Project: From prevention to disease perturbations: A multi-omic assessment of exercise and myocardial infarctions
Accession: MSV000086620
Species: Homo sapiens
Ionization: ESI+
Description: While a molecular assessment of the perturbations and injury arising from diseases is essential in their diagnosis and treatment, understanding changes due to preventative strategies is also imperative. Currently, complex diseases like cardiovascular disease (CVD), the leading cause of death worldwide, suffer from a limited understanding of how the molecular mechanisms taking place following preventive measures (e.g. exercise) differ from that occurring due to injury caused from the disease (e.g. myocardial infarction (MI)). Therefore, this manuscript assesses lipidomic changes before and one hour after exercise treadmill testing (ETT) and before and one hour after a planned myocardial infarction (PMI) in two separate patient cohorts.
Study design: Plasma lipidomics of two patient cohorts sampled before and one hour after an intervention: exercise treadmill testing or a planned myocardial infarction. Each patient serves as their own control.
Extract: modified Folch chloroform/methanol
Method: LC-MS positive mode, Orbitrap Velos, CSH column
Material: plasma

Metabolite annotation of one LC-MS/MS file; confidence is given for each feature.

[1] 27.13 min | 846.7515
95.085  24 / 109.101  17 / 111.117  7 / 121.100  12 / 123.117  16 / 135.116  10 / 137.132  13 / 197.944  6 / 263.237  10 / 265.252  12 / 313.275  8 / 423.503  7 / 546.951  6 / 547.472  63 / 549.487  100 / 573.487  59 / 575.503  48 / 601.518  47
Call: Lipid: TG 50:3 (C53H96O6, [M+NH4]+).
Peak formulas, by exact mass: 601.518 = C39H69O4+ | 575.503 = C37H67O4+ | 573.487 = C37H65O4+ | 549.487 = C35H65O4+ | 547.472 = C35H63O4+ | 265.252 = C18H33O+ | 263.237 = C18H31O+ | 137.132 = C10H17+ | 135.116 = C10H15+ | 123.117 = C9H15+ | 121.100 = C9H13+ | 111.117 = C8H15+ | 109.101 = C8H13+ | 95.085 = C7H11+

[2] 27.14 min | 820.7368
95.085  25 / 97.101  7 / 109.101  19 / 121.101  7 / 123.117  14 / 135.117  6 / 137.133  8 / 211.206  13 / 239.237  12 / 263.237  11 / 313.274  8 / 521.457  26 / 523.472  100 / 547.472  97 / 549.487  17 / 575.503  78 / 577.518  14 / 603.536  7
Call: triacylglycerol; TG 48:2; C51H94O6; [M+NH4]+.
Peak formulas, by exact mass: 603.536 = C39H71O4+ | 577.518 = C37H69O4+ | 575.503 = C37H67O4+ | 549.487 = C35H65O4+ | 547.472 = C35H63O4+ | 523.472 = C33H63O4+ | 521.457 = C33H61O4+ | 313.274 = C19H37O3+ | 263.237 = C18H31O+ | 239.237 = C16H31O+ | 211.206 = C14H27O+ | 137.133 = C10H17+ | 135.117 = C10H15+ | 123.117 = C9H15+ | 121.101 = C9H13+ | 109.101 = C8H13+ | 97.101 = C7H13+ | 95.085 = C7H11+

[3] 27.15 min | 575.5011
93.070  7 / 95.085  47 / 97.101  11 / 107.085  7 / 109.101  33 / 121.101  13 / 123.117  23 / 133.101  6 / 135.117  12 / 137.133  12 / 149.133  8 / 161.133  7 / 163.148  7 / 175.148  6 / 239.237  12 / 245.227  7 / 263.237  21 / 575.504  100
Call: Composition C37H67O4+; not identified further.
Peak formulas, by exact mass: 575.504 = C37H67O4+ precursor | 263.237 = C18H31O+ | 245.227 = C18H29+ | 239.237 = C16H31O+ | 175.148 = C13H19+ | 163.148 = C12H19+ | 161.133 = C12H17+ | 149.133 = C11H17+ | 137.133 = C10H17+ | 135.117 = C10H15+ | 133.101 = C10H13+ | 123.117 = C9H15+ | 121.101 = C9H13+ | 109.101 = C8H13+ | 107.085 = C8H11+ | 97.101 = C7H13+ | 95.085 = C7H11+ | 93.070 = C7H9+

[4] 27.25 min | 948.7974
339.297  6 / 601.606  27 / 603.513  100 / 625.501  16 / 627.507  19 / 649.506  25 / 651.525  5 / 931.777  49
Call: Composition C61H106NO6+; not identified further.
Peak formulas, by exact mass: 931.777 = C61H103O6+ | 649.506 = C42H67NO4+• | 603.513 = C42H67O2+

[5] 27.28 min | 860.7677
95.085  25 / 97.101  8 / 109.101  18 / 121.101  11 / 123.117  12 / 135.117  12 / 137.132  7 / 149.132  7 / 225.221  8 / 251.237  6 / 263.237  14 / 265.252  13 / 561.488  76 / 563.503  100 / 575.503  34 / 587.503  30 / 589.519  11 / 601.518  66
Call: Level 3: TG 51:3 | C54H98O6 | [M+NH4]+.
Peak formulas, by exact mass: 601.518 = C39H69O4+ | 589.519 = C38H69O4+ | 587.503 = C38H67O4+ | 575.503 = C37H67O4+ | 563.503 = C36H67O4+ | 561.488 = C36H65O4+ | 265.252 = C18H33O+ | 263.237 = C18H31O+ | 251.237 = C17H31O+ | 225.221 = C15H29O+ | 149.132 = C11H17+ | 137.132 = C10H17+ | 135.117 = C10H15+ | 123.117 = C9H15+ | 121.101 = C9H13+ | 109.101 = C8H13+ | 97.101 = C7H13+ | 95.085 = C7H11+

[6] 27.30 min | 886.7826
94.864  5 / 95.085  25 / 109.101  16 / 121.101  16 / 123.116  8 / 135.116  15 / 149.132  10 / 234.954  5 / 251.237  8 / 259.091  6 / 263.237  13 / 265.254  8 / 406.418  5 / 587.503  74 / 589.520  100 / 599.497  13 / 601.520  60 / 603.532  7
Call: Lipid: TG 53:4 (C56H100O6, [M+NH4]+).
Peak formulas, by exact mass: 603.532 = C39H71O4+ | 601.520 = C39H69O4+ | 589.520 = C38H69O4+ | 587.503 = C38H67O4+ | 263.237 = C18H31O+ | 251.237 = C17H31O+ | 149.132 = C11H17+ | 135.116 = C10H15+ | 123.116 = C9H15+ | 121.101 = C9H13+ | 109.101 = C8H13+ | 95.085 = C7H11+

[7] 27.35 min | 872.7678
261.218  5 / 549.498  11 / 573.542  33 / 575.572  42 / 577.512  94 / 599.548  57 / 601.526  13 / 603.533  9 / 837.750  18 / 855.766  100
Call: Composition C55H102NO6+; not identified further.
Peak formulas, by exact mass: 855.766 = C55H101NO5+• | 603.533 = C39H71O4+ | 573.542 = C35H73O5+

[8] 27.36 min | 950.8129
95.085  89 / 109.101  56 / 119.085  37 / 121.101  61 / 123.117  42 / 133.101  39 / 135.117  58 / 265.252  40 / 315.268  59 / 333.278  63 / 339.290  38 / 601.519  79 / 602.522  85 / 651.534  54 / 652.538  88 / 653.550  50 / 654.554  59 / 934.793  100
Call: Level 3: TG 58:7 | C61H104O6 | [M+NH4]+.
Peak formulas, by exact mass: 934.793 = C61H106O6+• | 653.550 = C43H73O4+ | 651.534 = C43H71O4+ | 601.519 = C39H69O4+ | 339.290 = C21H39O3+ | 333.278 = C22H37O2+ | 315.268 = C22H35O+ | 265.252 = C18H33O+ | 135.117 = C10H15+ | 133.101 = C10H13+ | 123.117 = C9H15+ | 121.101 = C9H13+ | 119.085 = C9H11+ | 109.101 = C8H13+ | 95.085 = C7H11+

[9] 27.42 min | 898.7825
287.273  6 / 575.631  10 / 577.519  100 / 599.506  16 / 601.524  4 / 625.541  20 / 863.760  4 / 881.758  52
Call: Ion formula probably C57H104NO6+.
Peak formulas, by exact mass: 881.758 = C57H101O6+ | 625.541 = C38H73O6+ | 577.519 = C37H69O4+ | 287.273 = C21H35+

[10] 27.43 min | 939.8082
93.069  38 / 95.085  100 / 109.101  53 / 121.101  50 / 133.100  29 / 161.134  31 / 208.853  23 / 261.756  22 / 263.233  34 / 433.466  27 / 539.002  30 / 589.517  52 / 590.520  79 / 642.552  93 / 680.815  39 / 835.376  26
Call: Composition C59H107N2O6+; not identified further. Another ion of the same compound would help confirm this.
Peak formulas, by exact mass: 589.517 = C38H69O4+ | 263.233 = C13H31N2O3+ | 121.101 = C9H13+ | 109.101 = C8H13+ | 95.085 = C7H11+ | 93.069 = C7H9+

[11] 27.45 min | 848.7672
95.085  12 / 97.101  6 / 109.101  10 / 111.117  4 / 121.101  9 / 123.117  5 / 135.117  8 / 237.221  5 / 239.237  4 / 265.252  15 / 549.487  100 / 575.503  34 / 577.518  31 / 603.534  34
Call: [M+NH4]+ of TG 50:2, C53H98O6 (rule-based lipid annotation).
Peak formulas, by exact mass: 603.534 = C39H71O4+ | 577.518 = C37H69O4+ | 575.503 = C37H67O4+ | 549.487 = C35H65O4+ | 265.252 = C18H33O+ | 239.237 = C16H31O+ | 237.221 = C16H29O+ | 135.117 = C10H15+ | 123.117 = C9H15+ | 121.101 = C9H13+ | 111.117 = C8H15+ | 109.101 = C8H13+ | 97.101 = C7H13+ | 95.085 = C7H11+

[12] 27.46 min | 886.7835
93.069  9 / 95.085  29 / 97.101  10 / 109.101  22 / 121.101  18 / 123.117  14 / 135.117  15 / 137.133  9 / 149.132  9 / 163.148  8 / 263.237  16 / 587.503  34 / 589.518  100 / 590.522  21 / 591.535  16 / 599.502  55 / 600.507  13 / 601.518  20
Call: [M+NH4]+ of TG 53:4, C56H100O6 (rule-based lipid annotation).
Peak formulas, by exact mass: 601.518 = C39H69O4+ | 599.502 = C39H67O4+ | 591.535 = C38H71O4+ | 589.518 = C38H69O4+ | 587.503 = C38H67O4+ | 263.237 = C18H31O+ | 163.148 = C12H19+ | 149.132 = C11H17+ | 137.133 = C10H17+ | 135.117 = C10H15+ | 123.117 = C9H15+ | 121.101 = C9H13+ | 109.101 = C8H13+ | 97.101 = C7H13+ | 95.085 = C7H11+ | 93.069 = C7H9+

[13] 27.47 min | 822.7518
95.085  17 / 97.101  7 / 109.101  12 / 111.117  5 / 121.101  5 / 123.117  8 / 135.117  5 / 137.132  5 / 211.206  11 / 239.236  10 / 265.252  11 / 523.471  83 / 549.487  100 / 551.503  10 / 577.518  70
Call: triacylglycerol; TG 48:1; C51H96O6; [M+NH4]+.
Peak formulas, by exact mass: 577.518 = C37H69O4+ | 551.503 = C35H67O4+ | 549.487 = C35H65O4+ | 523.471 = C33H63O4+ | 265.252 = C18H33O+ | 239.236 = C16H31O+ | 211.206 = C14H27O+ | 137.132 = C10H17+ | 135.117 = C10H15+ | 123.117 = C9H15+ | 121.101 = C9H13+ | 111.117 = C8H15+ | 109.101 = C8H13+ | 97.101 = C7H13+ | 95.085 = C7H11+

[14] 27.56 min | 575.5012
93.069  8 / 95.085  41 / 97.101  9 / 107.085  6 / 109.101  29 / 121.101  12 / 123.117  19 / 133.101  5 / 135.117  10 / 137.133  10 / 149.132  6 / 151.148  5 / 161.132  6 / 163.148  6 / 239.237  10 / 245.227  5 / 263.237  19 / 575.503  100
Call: Composition C37H67O4+; not identified further.
Peak formulas, by exact mass: 575.503 = C37H67O4+ precursor | 263.237 = C18H31O+ | 245.227 = C18H29+ | 239.237 = C16H31O+ | 163.148 = C12H19+ | 161.132 = C12H17+ | 151.148 = C11H19+ | 149.132 = C11H17+ | 137.133 = C10H17+ | 135.117 = C10H15+ | 133.101 = C10H13+ | 123.117 = C9H15+ | 121.101 = C9H13+ | 109.101 = C8H13+ | 107.085 = C8H11+ | 97.101 = C7H13+ | 95.085 = C7H11+ | 93.069 = C7H9+

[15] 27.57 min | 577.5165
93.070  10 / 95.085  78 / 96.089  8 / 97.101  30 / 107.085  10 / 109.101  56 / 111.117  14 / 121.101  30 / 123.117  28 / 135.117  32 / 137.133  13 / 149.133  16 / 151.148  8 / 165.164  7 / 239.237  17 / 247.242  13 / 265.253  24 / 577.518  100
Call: Composition C37H69O4+; not identified further.
Peak formulas, by exact mass: 577.518 = C37H69O4+ precursor | 265.253 = C18H33O+ | 247.242 = C18H31+ | 239.237 = C16H31O+ | 165.164 = C12H21+ | 151.148 = C11H19+ | 149.133 = C11H17+ | 137.133 = C10H17+ | 135.117 = C10H15+ | 123.117 = C9H15+ | 121.101 = C9H13+ | 111.117 = C8H15+ | 109.101 = C8H13+ | 107.085 = C8H11+ | 97.101 = C7H13+ | 95.085 = C7H11+ | 93.070 = C7H9+

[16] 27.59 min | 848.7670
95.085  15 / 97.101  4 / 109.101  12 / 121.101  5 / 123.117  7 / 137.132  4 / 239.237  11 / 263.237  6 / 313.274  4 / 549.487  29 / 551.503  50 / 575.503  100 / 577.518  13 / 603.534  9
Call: triacylglycerol; TG 50:2; C53H98O6; [M+NH4]+.
Peak formulas, by exact mass: 603.534 = C39H71O4+ | 577.518 = C37H69O4+ | 575.503 = C37H67O4+ | 551.503 = C35H67O4+ | 549.487 = C35H65O4+ | 313.274 = C19H37O3+ | 263.237 = C18H31O+ | 239.237 = C16H31O+ | 137.132 = C10H17+ | 123.117 = C9H15+ | 121.101 = C9H13+ | 109.101 = C8H13+ | 97.101 = C7H13+ | 95.085 = C7H11+

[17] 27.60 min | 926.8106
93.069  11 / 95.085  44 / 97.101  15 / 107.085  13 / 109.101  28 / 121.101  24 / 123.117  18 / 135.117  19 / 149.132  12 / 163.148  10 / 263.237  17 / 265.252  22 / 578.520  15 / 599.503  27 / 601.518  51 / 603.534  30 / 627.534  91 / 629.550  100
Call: triacylglycerol; TG 56:5; C59H104O6; [M+NH4]+.
Peak formulas, by exact mass: 629.550 = C41H73O4+ | 627.534 = C41H71O4+ | 603.534 = C39H71O4+ | 601.518 = C39H69O4+ | 599.503 = C39H67O4+ | 265.252 = C18H33O+ | 263.237 = C18H31O+ | 163.148 = C12H19+ | 149.132 = C11H17+ | 135.117 = C10H15+ | 123.117 = C9H15+ | 121.101 = C9H13+ | 109.101 = C8H13+ | 107.085 = C8H11+ | 97.101 = C7H13+ | 95.085 = C7H11+ | 93.069 = C7H9+

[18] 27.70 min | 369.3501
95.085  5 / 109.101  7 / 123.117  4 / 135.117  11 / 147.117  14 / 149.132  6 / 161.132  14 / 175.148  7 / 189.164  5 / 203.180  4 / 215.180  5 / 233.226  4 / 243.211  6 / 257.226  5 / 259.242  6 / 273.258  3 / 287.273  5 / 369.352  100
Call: Composition C27H45+; not identified further.
Peak formulas, by exact mass: 369.352 = C27H45+ precursor | 287.273 = C21H35+ | 273.258 = C20H33+ | 259.242 = C19H31+ | 257.226 = C19H29+ | 243.211 = C18H27+ | 233.226 = C17H29+ | 215.180 = C16H23+ | 203.180 = C15H23+ | 189.164 = C14H21+ | 175.148 = C13H19+ | 161.132 = C12H17+ | 149.132 = C11H17+ | 147.117 = C11H15+ | 135.117 = C10H15+ | 123.117 = C9H15+ | 109.101 = C8H13+ | 95.085 = C7H11+

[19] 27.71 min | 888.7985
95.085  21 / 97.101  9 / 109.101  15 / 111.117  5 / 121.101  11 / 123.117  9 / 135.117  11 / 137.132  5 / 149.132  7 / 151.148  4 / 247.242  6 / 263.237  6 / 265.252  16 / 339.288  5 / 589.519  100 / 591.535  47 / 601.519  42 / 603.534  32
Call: triacylglycerol; TG 53:3; C56H102O6; [M+NH4]+.
Peak formulas, by exact mass: 603.534 = C39H71O4+ | 601.519 = C39H69O4+ | 591.535 = C38H71O4+ | 589.519 = C38H69O4+ | 339.288 = C21H39O3+ | 265.252 = C18H33O+ | 263.237 = C18H31O+ | 247.242 = C18H31+ | 151.148 = C11H19+ | 149.132 = C11H17+ | 137.132 = C10H17+ | 135.117 = C10H15+ | 123.117 = C9H15+ | 121.101 = C9H13+ | 111.117 = C8H15+ | 109.101 = C8H13+ | 97.101 = C7H13+ | 95.085 = C7H11+

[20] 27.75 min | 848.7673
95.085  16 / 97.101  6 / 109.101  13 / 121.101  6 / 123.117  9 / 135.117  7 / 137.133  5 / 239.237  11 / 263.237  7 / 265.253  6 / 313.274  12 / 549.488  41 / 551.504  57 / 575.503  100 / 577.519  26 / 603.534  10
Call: [M+NH4]+ of TG 50:2, C53H98O6 (rule-based lipid annotation).
Peak formulas, by exact mass: 603.534 = C39H71O4+ | 577.519 = C37H69O4+ | 575.503 = C37H67O4+ | 551.504 = C35H67O4+ | 549.488 = C35H65O4+ | 313.274 = C19H37O3+ | 265.253 = C18H33O+ | 263.237 = C18H31O+ | 239.237 = C16H31O+ | 137.133 = C10H17+ | 135.117 = C10H15+ | 123.117 = C9H15+ | 121.101 = C9H13+ | 109.101 = C8H13+ | 97.101 = C7H13+ | 95.085 = C7H11+

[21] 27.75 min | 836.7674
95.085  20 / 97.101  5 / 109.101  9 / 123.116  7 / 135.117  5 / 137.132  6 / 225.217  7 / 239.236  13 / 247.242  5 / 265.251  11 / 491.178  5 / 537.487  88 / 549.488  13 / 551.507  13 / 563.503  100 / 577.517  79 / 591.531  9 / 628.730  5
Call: [M+NH4]+ of TG 49:1, C52H98O6 (rule-based lipid annotation).
Peak formulas, by exact mass: 577.517 = C37H69O4+ | 563.503 = C36H67O4+ | 549.488 = C35H65O4+ | 537.487 = C34H65O4+ | 265.251 = C18H33O+ | 247.242 = C18H31+ | 239.236 = C16H31O+ | 137.132 = C10H17+ | 135.117 = C10H15+ | 123.116 = C9H15+ | 109.101 = C8H13+ | 97.101 = C7H13+ | 95.085 = C7H11+

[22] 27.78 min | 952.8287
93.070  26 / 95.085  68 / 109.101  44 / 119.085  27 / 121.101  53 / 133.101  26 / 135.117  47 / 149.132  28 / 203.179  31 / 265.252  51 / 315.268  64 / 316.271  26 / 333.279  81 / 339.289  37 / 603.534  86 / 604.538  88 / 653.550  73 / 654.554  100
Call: Level 3: TG 58:6 | C61H106O6 | [M+NH4]+.
Peak formulas, by exact mass: 653.550 = C43H73O4+ | 603.534 = C39H71O4+ | 339.289 = C21H39O3+ | 333.279 = C22H37O2+ | 315.268 = C22H35O+ | 265.252 = C18H33O+ | 203.179 = C15H23+ | 149.132 = C11H17+ | 135.117 = C10H15+ | 133.101 = C10H13+ | 121.101 = C9H13+ | 119.085 = C9H11+ | 109.101 = C8H13+ | 95.085 = C7H11+ | 93.070 = C7H9+

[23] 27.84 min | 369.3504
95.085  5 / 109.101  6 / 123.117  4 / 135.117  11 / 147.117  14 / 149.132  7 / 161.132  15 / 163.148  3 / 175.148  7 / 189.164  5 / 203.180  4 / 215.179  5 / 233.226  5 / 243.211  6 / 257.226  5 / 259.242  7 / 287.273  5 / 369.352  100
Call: Composition C27H45+; not identified further.
Peak formulas, by exact mass: 369.352 = C27H45+ precursor | 287.273 = C21H35+ | 259.242 = C19H31+ | 257.226 = C19H29+ | 243.211 = C18H27+ | 233.226 = C17H29+ | 215.179 = C16H23+ | 203.180 = C15H23+ | 189.164 = C14H21+ | 175.148 = C13H19+ | 163.148 = C12H19+ | 161.132 = C12H17+ | 149.132 = C11H17+ | 147.117 = C11H15+ | 135.117 = C10H15+ | 123.117 = C9H15+ | 109.101 = C8H13+ | 95.085 = C7H11+

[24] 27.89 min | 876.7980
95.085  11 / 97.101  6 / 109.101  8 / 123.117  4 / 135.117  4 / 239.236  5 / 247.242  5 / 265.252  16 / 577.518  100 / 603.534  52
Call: Lipid: TG 52:2 (C55H102O6, [M+NH4]+).
Peak formulas, by exact mass: 603.534 = C39H71O4+ | 577.518 = C37H69O4+ | 265.252 = C18H33O+ | 247.242 = C18H31+ | 239.236 = C16H31O+ | 135.117 = C10H15+ | 123.117 = C9H15+ | 109.101 = C8H13+ | 97.101 = C7H13+ | 95.085 = C7H11+

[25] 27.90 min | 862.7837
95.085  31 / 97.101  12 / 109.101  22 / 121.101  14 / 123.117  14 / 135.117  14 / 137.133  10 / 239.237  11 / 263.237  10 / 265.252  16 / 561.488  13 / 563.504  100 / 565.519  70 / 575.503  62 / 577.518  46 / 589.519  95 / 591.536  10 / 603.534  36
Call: triacylglycerol; TG 51:2; C54H100O6; [M+NH4]+.
Peak formulas, by exact mass: 603.534 = C39H71O4+ | 591.536 = C38H71O4+ | 589.519 = C38H69O4+ | 577.518 = C37H69O4+ | 575.503 = C37H67O4+ | 565.519 = C36H69O4+ | 563.504 = C36H67O4+ | 561.488 = C36H65O4+ | 265.252 = C18H33O+ | 263.237 = C18H31O+ | 239.237 = C16H31O+ | 137.133 = C10H17+ | 135.117 = C10H15+ | 123.117 = C9H15+ | 121.101 = C9H13+ | 109.101 = C8H13+ | 97.101 = C7H13+ | 95.085 = C7H11+

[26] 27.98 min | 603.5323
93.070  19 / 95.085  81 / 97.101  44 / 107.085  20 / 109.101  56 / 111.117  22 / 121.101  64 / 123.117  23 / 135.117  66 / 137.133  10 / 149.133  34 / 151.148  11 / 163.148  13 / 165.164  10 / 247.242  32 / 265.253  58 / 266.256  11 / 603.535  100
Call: Composition C39H71O4+; not identified further.
Peak formulas, by exact mass: 603.535 = C39H71O4+ precursor | 265.253 = C18H33O+ | 247.242 = C18H31+ | 165.164 = C12H21+ | 163.148 = C12H19+ | 151.148 = C11H19+ | 149.133 = C11H17+ | 137.133 = C10H17+ | 135.117 = C10H15+ | 123.117 = C9H15+ | 121.101 = C9H13+ | 111.117 = C8H15+ | 109.101 = C8H13+ | 107.085 = C8H11+ | 97.101 = C7H13+ | 95.085 = C7H11+ | 93.070 = C7H9+

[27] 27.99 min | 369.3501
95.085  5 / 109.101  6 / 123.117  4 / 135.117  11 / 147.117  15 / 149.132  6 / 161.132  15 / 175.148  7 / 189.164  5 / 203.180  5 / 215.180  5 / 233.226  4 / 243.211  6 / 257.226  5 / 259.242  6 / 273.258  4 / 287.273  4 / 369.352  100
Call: Composition C27H45+; not identified further.
Peak formulas, by exact mass: 369.352 = C27H45+ precursor | 287.273 = C21H35+ | 273.258 = C20H33+ | 259.242 = C19H31+ | 257.226 = C19H29+ | 243.211 = C18H27+ | 233.226 = C17H29+ | 215.180 = C16H23+ | 203.180 = C15H23+ | 189.164 = C14H21+ | 175.148 = C13H19+ | 161.132 = C12H17+ | 149.132 = C11H17+ | 147.117 = C11H15+ | 135.117 = C10H15+ | 123.117 = C9H15+ | 109.101 = C8H13+ | 95.085 = C7H11+

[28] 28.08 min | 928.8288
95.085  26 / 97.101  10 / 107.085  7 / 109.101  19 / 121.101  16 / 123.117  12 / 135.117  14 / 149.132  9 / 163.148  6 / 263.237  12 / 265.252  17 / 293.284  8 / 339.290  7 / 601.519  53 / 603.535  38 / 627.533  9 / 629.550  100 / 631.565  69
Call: triacylglycerol; TG 56:4; C59H106O6; [M+NH4]+.
Peak formulas, by exact mass: 631.565 = C41H75O4+ | 629.550 = C41H73O4+ | 627.533 = C41H71O4+ | 603.535 = C39H71O4+ | 601.519 = C39H69O4+ | 339.290 = C21H39O3+ | 293.284 = C20H37O+ | 265.252 = C18H33O+ | 263.237 = C18H31O+ | 163.148 = C12H19+ | 149.132 = C11H17+ | 135.117 = C10H15+ | 123.117 = C9H15+ | 121.101 = C9H13+ | 109.101 = C8H13+ | 107.085 = C8H11+ | 97.101 = C7H13+ | 95.085 = C7H11+

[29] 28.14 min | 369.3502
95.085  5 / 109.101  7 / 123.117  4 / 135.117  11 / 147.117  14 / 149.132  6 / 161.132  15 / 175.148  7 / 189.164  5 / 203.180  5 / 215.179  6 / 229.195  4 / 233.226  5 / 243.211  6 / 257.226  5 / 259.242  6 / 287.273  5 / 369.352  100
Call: Composition C27H45+; not identified further. Likely class: Steroids and steroid derivatives.
Peak formulas, by exact mass: 369.352 = C27H45+ precursor | 287.273 = C21H35+ | 259.242 = C19H31+ | 257.226 = C19H29+ | 243.211 = C18H27+ | 233.226 = C17H29+ | 229.195 = C17H25+ | 215.179 = C16H23+ | 203.180 = C15H23+ | 189.164 = C14H21+ | 175.148 = C13H19+ | 161.132 = C12H17+ | 149.132 = C11H17+ | 147.117 = C11H15+ | 135.117 = C10H15+ | 123.117 = C9H15+ | 109.101 = C8H13+ | 95.085 = C7H11+
